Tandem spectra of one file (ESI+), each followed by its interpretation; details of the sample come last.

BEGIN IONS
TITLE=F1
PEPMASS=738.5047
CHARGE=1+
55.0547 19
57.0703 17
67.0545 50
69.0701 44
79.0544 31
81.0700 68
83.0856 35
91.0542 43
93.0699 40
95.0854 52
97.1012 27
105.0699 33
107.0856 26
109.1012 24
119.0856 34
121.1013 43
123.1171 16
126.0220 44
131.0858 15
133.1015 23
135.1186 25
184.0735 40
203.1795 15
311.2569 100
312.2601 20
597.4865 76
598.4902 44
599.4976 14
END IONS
Ion formula C41H73NO8P+; adduct and structure open. Likely class: Glycerophospholipids. Confidence 1.00. Eluted at 334 s.

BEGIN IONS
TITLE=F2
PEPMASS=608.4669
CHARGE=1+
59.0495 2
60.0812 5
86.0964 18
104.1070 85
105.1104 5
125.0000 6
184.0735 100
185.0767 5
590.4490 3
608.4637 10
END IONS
Main product ions: 184.0735 C5H15NO4P+, 125.0000 C2H6O4P+, 104.1070 C5H14NO+, 86.0964 C5H12N+, 60.0812 C3H10N+. Fragments are those of a lysophosphatidylcholine. Mass fits LPC 24:0, C32H66NO7P, as [M+H]+. Eluted at 307 s.

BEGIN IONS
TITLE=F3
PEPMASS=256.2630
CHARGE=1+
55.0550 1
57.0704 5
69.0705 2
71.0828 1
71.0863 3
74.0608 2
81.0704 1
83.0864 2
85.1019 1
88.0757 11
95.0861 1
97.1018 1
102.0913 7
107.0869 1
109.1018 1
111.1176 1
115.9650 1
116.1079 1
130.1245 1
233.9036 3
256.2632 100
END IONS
Fragments: 102.0913 C5H12NO+, 88.0757 C4H10NO+, 83.0864 C6H11+, 74.0608 C3H8NO+, 71.0863 C5H11+, 57.0704 C4H9+. Level 2: Palmitamide | C16H33NO | [M+H]+ | CCCCCCCCCCCCCCCC(N)=O Lipid shorthand: FA 16:0 amide. Chain, branch and double-bond positions are not determined. Compound class: Lipids and lipid-like molecules > Fatty Acyls. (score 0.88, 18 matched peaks). Eluted at 301 s.

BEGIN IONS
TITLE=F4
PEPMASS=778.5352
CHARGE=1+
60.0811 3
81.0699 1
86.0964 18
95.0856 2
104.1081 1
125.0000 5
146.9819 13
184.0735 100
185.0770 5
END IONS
C44H77NO8P+; most likely C44H76NO8P as [M+H]+. No structure assigned. Likely class: Glycerophospholipids. Confidence 0.96. Eluted at 338 s.

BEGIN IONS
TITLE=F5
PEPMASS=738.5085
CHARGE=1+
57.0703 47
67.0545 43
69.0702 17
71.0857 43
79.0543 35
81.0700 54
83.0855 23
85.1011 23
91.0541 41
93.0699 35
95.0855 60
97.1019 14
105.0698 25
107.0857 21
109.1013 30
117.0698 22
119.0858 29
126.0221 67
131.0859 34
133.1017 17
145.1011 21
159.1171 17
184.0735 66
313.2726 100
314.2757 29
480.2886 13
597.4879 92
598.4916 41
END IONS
Main product ions: 313.2726 C19H37O3+, 184.0735 C5H15NO4P+, 95.0855 C7H11+, 81.0700 C6H9+. Ion formula C41H73NO8P+; adduct and structure open. Likely class: Glycerophospholipids. Confidence 0.99. Eluted at 355 s.

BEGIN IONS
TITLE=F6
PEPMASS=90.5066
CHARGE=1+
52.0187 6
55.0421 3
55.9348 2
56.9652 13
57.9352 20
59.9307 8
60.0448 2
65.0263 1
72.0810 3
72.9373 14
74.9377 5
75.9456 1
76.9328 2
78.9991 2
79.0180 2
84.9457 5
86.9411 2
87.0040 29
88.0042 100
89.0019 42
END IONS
No annotation. Eluted at 303 s.

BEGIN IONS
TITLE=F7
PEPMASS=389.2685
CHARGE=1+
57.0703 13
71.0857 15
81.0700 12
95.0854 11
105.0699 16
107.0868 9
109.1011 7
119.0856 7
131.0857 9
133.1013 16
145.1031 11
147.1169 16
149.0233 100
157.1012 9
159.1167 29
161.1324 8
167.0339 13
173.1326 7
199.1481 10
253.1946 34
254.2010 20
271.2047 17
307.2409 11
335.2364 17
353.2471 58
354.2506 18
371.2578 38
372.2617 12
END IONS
Fragments: 353.2471 C24H33O2+, 149.0233 C8H5O3+. Ion formula C24H37O4+; adduct and structure open. Likely class: Steroids and steroid derivatives. Confidence 1.00. Eluted at 296 s.

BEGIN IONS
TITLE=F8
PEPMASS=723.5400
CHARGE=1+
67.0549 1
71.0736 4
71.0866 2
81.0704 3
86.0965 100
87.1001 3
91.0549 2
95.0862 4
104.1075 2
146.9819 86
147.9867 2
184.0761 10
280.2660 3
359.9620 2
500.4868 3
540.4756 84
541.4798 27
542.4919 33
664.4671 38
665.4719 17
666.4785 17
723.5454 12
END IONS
Fragment formulas: 664.4671 C36H68NNaO6P+, 146.9819 C2H5NaO4P+, 86.0965 C5H12N+. C39H77N2NaO6P+; most likely C39H77N2O6P as [M+Na]+. No structure assigned. Likely class: Sphingolipids. Confidence 0.98. Eluted at 299 s.

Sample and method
Acquired on: Q-Exactive
Run type: blank
Method: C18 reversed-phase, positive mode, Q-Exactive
Study: Mouse Blood Metabolites
Keywords: Mouse, Blood
Repository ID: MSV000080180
